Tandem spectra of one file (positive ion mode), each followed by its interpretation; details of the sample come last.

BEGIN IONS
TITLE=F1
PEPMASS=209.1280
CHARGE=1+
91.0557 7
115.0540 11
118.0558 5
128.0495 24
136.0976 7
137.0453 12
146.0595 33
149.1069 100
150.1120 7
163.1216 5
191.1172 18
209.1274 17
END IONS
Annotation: Ion formula C11H17N2O2+; adduct and structure open. tR 38 s.
Peaks: 115.0540 C9H7+ (C2H10N2O2 lost) | 128.0495 C9H6N+ (C2H11NO2 lost) | 146.0595 C9H8NO+ (C2H9NO lost) | 149.1069 C9H13N2+ (C2H4O2 lost) | 163.1216 C10H15N2+ (CH2O2 lost) | 191.1172 C11H15N2O+ (H2O lost) | 209.1274 C11H17N2O2+ precursor

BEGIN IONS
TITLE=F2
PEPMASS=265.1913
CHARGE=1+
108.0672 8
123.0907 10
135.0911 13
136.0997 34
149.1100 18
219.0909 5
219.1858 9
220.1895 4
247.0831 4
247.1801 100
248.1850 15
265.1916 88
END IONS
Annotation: Ion formula C15H25N2O2+; adduct and structure open. tR 206 s.
Peaks: 123.0907 C7H11N2+ | 135.0911 C8H11N2+ | 136.0997 C8H12N2+• | 219.1858 C14H23N2+ (CH2O2 lost) | 247.1801 C15H23N2O+ (H2O lost) | 265.1916 C15H25N2O2+ precursor

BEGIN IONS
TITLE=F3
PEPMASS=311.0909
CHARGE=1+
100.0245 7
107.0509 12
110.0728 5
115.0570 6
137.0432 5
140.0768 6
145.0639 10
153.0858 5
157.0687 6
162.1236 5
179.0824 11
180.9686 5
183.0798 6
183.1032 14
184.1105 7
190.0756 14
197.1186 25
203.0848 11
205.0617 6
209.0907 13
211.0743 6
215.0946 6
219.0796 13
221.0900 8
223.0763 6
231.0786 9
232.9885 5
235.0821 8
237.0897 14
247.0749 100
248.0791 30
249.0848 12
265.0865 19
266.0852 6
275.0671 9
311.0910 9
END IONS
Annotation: Ion formula C18H15O5+; adduct and structure open. tR 207 s.
Peaks: 145.0639 C10H9O+ | 183.0798 C13H11O+ | 203.0848 C16H11+ | 211.0743 C14H11O2+ | 219.0796 C16H11O+ (C2H4O4 lost) | 223.0763 C15H11O2+ (C3H4O3 lost) | 231.0786 C17H11O+ (CH4O4 lost) | 237.0897 C16H13O2+ (C2H2O3 lost) | 247.0749 C17H11O2+ (CH2O2 + H2O lost) | 265.0865 C17H13O3+ (CH2O2 lost) | 311.0910 C18H15O5+ precursor

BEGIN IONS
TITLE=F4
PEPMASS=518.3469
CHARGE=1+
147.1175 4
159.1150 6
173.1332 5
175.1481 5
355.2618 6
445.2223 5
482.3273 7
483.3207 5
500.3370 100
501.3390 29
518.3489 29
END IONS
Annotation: Tentative composition C30H48NO6+. tR 342 s.
Peaks: 147.1175 C11H15+ | 173.1332 C13H17+ | 175.1481 C13H19+ | 355.2618 C24H35O2+ | 482.3273 C30H44NO4+ (2 H2O lost) | 500.3370 C30H46NO5+ (H2O lost) | 518.3489 C30H48NO6+ precursor

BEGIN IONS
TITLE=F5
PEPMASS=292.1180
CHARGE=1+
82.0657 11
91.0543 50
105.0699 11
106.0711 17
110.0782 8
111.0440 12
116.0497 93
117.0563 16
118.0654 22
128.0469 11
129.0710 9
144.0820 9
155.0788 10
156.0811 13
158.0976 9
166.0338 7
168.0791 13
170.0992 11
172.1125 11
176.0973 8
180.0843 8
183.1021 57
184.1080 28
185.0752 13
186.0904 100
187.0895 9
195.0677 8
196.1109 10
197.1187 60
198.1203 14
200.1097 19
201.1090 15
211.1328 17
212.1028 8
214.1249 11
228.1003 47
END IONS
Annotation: Likely formula C15H17NO5 ([M+H]+, ion C15H18NO5+). tR 224 s.
Peaks: 82.0657 C5H8N+ | 91.0543 C7H7+ | 105.0699 C8H9+ | 111.0440 C6H7O2+ | 116.0497 C8H6N+ | 117.0563 C8H7N+• | 118.0654 C8H8N+ | 156.0811 C11H10N+ | 172.1125 C12H14N+ | 183.1021 C10H15O3+ | 186.0904 C12H12NO+ | 196.1109 C14H14N+ (CH4O5 lost) | 197.1187 C14H15N+• | 228.1003 C14H14NO2+ (CH2O2 + H2O lost)

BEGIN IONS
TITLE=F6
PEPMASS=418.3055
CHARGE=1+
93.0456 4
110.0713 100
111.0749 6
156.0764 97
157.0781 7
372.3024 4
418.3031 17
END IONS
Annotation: Likely formula C24H39N3O3 ([M+H]+, ion C24H40N3O3+). tR 357 s.
Peaks: 93.0456 C5H5N2+ | 110.0713 C5H8N3+ | 156.0764 C6H10N3O2+ | 372.3024 C23H38N3O+ (CH2O2 lost) | 418.3031 C24H40N3O3+ precursor

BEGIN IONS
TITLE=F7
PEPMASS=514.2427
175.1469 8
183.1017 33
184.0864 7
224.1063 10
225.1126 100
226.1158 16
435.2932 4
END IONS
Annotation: Not annotated. tR 291 s.

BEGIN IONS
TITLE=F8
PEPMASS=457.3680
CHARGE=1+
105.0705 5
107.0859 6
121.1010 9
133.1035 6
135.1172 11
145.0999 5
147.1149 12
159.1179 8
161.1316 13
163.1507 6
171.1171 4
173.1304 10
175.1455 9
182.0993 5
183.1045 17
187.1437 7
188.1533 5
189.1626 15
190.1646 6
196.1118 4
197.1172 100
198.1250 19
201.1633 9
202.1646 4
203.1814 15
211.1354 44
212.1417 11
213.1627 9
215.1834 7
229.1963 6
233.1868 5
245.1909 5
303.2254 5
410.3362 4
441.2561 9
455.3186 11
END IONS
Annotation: Ion formula C30H49O3+; adduct and structure open. tR 392 s.
Peaks: 105.0705 C8H9+ | 107.0859 C8H11+ | 121.1010 C9H13+ | 135.1172 C10H15+ | 145.0999 C11H13+ | 161.1316 C12H17+ | 171.1171 C13H15+ | 189.1626 C14H21+ | 197.1172 C11H17O3+ | 201.1633 C15H21+ | 213.1627 C16H21+ | 245.1909 C17H25O+

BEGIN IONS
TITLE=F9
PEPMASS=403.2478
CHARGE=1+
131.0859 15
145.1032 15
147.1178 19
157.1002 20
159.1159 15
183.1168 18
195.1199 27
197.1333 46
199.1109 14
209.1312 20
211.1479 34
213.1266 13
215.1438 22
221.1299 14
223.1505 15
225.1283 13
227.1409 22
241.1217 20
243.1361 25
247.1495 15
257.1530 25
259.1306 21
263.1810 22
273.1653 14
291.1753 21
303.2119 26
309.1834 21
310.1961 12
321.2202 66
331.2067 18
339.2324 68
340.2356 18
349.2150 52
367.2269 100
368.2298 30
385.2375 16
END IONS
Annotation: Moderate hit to Dehydrocholic acid, CC(CCC(=O)O)C1CCC2C3C(=O)CC4CC(=O)CCC4(C)C3CC(=O)C12C; C24H34O5 as [M+H]+. The formula is firmer than the structure. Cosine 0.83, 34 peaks. tR 284 s.
Peaks: 131.0859 C10H11+ | 157.1002 C12H13+ | 159.1159 C12H15+ | 183.1168 C14H15+ | 197.1333 C15H17+ | 209.1312 C16H17+ | 211.1479 C16H19+ | 213.1266 C15H17O+ | 225.1283 C16H17O+ | 241.1217 C16H17O2+ | 243.1361 C16H19O2+ | 257.1530 C17H21O2+ | 259.1306 C16H19O3+ | 291.1753 C21H23O+ | 303.2119 C23H27+ | 309.1834 C21H25O2+ (C3H10O3 lost) | 321.2202 C23H29O+ (CH6O4 lost) | 331.2067 C24H27O+ (H8O4 lost) | 339.2324 C23H31O2+ (CH2O2 + H2O lost) | 349.2150 C24H29O2+ (3 H2O lost) | 367.2269 C24H31O3+ (2 H2O lost) | 385.2375 C24H33O4+ (H2O lost)

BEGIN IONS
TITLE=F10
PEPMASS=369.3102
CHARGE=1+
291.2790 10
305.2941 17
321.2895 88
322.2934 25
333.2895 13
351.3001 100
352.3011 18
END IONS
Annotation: Likely formula C21H40N2O3 ([M+H]+, ion C21H41N2O3+). tR 354 s.
Peaks: 291.2790 C19H35N2+ (C2H6O3 lost) | 305.2941 C20H37N2+ (CH2O2 + H2O lost) | 321.2895 C20H37N2O+ (CH4O2 lost) | 333.2895 C21H37N2O+ (2 H2O lost) | 351.3001 C21H39N2O2+ (H2O lost)

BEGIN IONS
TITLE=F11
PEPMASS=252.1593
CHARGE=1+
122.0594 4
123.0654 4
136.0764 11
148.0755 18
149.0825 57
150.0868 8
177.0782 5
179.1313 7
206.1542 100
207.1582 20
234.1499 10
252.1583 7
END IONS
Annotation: Likely formula C14H21NO3 ([M+H]+, ion C14H22NO3+). tR 198 s.
Peaks: 122.0594 C7H8NO+ | 136.0764 C8H10NO+ | 148.0755 C9H10NO+ | 149.0825 C9H11NO+• | 206.1542 C13H20NO+ (CH2O2 lost) | 234.1499 C14H20NO2+ (H2O lost) | 252.1583 C14H22NO3+ precursor

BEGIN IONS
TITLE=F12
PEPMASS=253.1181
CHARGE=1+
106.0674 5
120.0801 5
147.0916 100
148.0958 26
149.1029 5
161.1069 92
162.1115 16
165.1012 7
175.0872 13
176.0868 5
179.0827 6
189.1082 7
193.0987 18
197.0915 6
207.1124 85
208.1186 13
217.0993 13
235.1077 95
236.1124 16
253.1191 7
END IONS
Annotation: Likely formula C12H16N2O4 ([M+H]+, ion C12H17N2O4+). tR 163 s.
Peaks: 120.0801 C8H10N+ | 147.0916 C9H11N2+ | 161.1069 C10H13N2+ (C2H4O4 lost) | 165.1012 C9H13N2O+ (C3H4O3 lost) | 175.0872 C10H11N2O+ (C2H6O3 lost) | 197.0915 C9H13N2O3+ (C3H4O lost) | 207.1124 C11H15N2O2+ (CH2O2 lost) | 235.1077 C12H15N2O3+ (H2O lost) | 253.1191 C12H17N2O4+ precursor
Possible structures for C12H16N2O4 [M+H]+ (probability): 3-ethyl-2,5-pyrazinedipropanoic acid, CCc1nc(CCC(=O)O)cnc1CCC(=O)O (43%) | Cc1nc(CCC(=O)O)c(C)nc1CCC(=O)O (11%) | O=C(O)CCCc1cnc(CCCC(=O)O)cn1 (in silico) (3%) | something else (43%)

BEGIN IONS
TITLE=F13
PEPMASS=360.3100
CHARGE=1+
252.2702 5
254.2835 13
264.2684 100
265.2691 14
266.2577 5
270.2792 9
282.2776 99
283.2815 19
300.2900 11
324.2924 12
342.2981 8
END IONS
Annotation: Ion formula C20H42NO4+; adduct and structure open. tR 395 s.
Peaks: 254.2835 C17H36N+ | 264.2684 C18H34N+ (C2H8O4 lost) | 270.2792 C17H36NO+ (C3H6O3 lost) | 282.2776 C18H36NO+ (C2H6O3 lost) | 300.2900 C18H38NO2+ (C2H4O2 lost) | 342.2981 C20H40NO3+ (H2O lost)

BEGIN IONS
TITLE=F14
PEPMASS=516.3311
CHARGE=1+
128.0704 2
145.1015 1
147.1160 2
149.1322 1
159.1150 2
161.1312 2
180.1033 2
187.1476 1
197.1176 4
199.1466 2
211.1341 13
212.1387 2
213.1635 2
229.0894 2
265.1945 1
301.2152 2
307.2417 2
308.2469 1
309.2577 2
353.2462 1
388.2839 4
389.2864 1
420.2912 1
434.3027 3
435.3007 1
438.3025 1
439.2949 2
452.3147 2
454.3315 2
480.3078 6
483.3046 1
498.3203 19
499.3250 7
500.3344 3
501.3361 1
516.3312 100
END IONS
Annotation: Tentative composition C30H46NO6+. tR 333 s.
Peaks: 128.0704 C6H10NO2+ | 145.1015 C11H13+ | 147.1160 C11H15+ | 149.1322 C11H17+ | 161.1312 C12H17+ | 187.1476 C14H19+ | 197.1176 C11H17O3+ | 199.1466 C15H19+ | 211.1341 C15H17N+• | 213.1635 C16H21+ | 265.1945 C20H25+ | 301.2152 C20H29O2+ | 307.2417 C23H31+ | 309.2577 C23H33+ | 353.2462 C24H33O2+ | 388.2839 C24H38NO3+ | 420.2912 C28H38NO2+ (C2H8O4 lost) | 434.3027 C29H40NO2+ (CH6O4 lost) | 452.3147 C29H42NO3+ (CH2O2 + H2O lost) | 454.3315 C29H44NO3+ (CH2O3 lost) | 480.3078 C30H42NO4+ (2 H2O lost) | 498.3203 C30H44NO5+ (H2O lost) | 516.3312 C30H46NO6+ precursor

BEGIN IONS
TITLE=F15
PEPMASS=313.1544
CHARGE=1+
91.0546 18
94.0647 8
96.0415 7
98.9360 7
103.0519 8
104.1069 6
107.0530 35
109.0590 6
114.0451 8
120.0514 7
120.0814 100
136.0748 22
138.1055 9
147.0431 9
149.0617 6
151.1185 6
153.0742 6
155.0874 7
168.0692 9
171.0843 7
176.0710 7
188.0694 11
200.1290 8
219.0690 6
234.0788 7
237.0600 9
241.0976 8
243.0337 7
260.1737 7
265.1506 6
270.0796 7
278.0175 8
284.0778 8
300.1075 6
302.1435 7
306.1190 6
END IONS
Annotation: Likely formula C18H20N2O3 ([M+H]+, ion C18H21N2O3+). tR 189 s.
Peaks: 91.0546 C7H7+ | 94.0647 C6H8N+ | 104.1069 C5H14NO+ | 120.0814 C8H10N+ | 136.0748 C8H10NO+ | 147.0431 C9H7O2+ | 176.0710 C10H10NO2+ | 188.0694 C11H10NO2+ | 241.0976 C14H13N2O2+ (C4H8O lost)

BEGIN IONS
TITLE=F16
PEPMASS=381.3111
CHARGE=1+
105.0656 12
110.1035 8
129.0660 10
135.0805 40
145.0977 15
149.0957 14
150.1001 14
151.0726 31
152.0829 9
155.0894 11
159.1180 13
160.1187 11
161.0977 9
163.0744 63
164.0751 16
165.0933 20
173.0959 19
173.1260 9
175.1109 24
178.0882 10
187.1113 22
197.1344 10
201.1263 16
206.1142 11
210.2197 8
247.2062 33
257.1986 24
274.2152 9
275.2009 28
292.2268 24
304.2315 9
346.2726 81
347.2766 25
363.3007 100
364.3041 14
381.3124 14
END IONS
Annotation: Tentative composition C22H41N2O3+. tR 307 s.
Peaks: 105.0656 C3H9N2O2+ | 129.0660 C5H9N2O2+ | 135.0805 C9H11O+ | 145.0977 C6H13N2O2+ | 149.0957 C10H13O+ | 163.0744 C10H11O2+ | 173.0959 C12H13O+ | 175.1109 C12H15O+ | 187.1113 C13H15O+ | 201.1263 C14H17O+ | 247.2062 C17H27O+ | 292.2268 C18H30NO2+ (C4H11NO lost) | 346.2726 C22H36NO2+ (H2O + NH3 lost) | 363.3007 C22H39N2O2+ (H2O lost) | 381.3124 C22H41N2O3+ precursor

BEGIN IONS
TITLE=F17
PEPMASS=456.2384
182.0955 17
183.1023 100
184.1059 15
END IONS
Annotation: Not annotated. tR 307 s.

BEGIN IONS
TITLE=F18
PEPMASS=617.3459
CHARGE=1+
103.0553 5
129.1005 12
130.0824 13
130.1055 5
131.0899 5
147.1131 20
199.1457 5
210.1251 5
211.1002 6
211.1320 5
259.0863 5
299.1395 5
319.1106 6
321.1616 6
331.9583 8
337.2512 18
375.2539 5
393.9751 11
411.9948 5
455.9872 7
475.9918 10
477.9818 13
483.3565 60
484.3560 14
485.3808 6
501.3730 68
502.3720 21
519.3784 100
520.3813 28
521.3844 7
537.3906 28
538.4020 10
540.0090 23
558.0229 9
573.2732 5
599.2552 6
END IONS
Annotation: Likely formula C30H52N2O9S ([M+H]+, ion C30H53N2O9S+). tR 250 s.
Peaks: 147.1131 C6H15N2O2+ | 211.1002 C8H19O4S+ | 211.1320 C12H19O3+ | 259.0863 C17H11N2O+ | 299.1395 C17H19N2O3+ | 483.3565 C27H49NO6+• | 485.3808 C28H53O6+ | 501.3730 C27H53N2O4S+ | 502.3720 C27H52NO7+ | 519.3784 C30H51N2O5+ (H2O4S lost) | 537.3906 C30H53N2O6+ (SO3 lost)
Possible structures for C30H52N2O9S [M+H]+ (probability): CC(CCC(=O)NC(CCCCN)C(=O)O)C1CCC2C3C(O)CC4CC(OS(=O)(=O)O)CCC4(C)C3CC(O)C12C (in silico) (11%) | something else (89%)

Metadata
Source: Mus musculus
Mass spectrometer: impact
Study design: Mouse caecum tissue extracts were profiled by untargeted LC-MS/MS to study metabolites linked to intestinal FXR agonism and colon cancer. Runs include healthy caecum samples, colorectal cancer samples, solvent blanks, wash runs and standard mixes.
Extract: methanol-water (1:1)
Health: healthy
Method: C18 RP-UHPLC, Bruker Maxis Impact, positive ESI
Material: caecum tissue
Study: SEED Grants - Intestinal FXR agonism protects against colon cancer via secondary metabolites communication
